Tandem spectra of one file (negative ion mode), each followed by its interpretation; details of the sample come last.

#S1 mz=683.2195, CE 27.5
59.0138 | 32
75.0087 | 58 "C2H3O3-"
133.0296 | 73 "C8H5O2-"
177.0193 | 999 "C9H5O4-"
178.0227 | 40
521.1664 | 202 "C25H29O12-"
639.3591 | 42
What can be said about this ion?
C31H39O17-; most likely C31H40O17 as [M-H]-. No structure assigned. Confidence 0.98.

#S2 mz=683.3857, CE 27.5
59.0138 | 185 "C2H3O2-"
71.0138 | 120 "C3H3O2-"
73.0295 | 26 "C3H5O2-"
75.0087 | 19 "C2H3O3-"
83.0138 | 17 "C4H3O2-"
85.0295 | 41 "C4H5O2-"
89.0245 | 58 "C3H5O3-"
101.0244 | 69 "C4H5O3-"
113.0243 | 38 "C5H5O3-"
341.2698 | 56 "C20H37O4-"
359.2800 | 83 "C20H39O5-"
503.3203 | 52
521.3331 | 114 "C26H49O10-"
683.3854 | 999 "C32H59O15- (precursor)"
Annotation?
C32H59O15-; most likely C32H60O15 as [M-H]-. No structure assigned. Confidence 0.92.

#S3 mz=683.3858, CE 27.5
59.0138 | 256 "C2H3O2-"
61.9884 | 44
71.0139 | 191 "C3H3O2-"
73.0295 | 33 "C3H5O2-"
83.0139 | 22 "C4H3O2-"
85.0296 | 71 "C4H5O2-"
89.0245 | 113 "C3H5O3-"
96.9600 | 21
101.0245 | 134 "C4H5O3-"
113.0246 | 70 "C5H5O3-"
119.0350 | 44 "C4H7O4-"
503.3229 | 66 "C26H47O9-"
521.3337 | 68 "C26H49O10-"
683.3862 | 999 "C32H59O15- (precursor)"
Identity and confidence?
Ion formula C32H59O15-; adduct and structure open. Confidence 0.97.

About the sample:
Species named by the depositors: Ficus carica
Mass spectrometer: Q Exactive
Project: Reference metabolome of Ficus carica, several tissues, redundant spectra removed
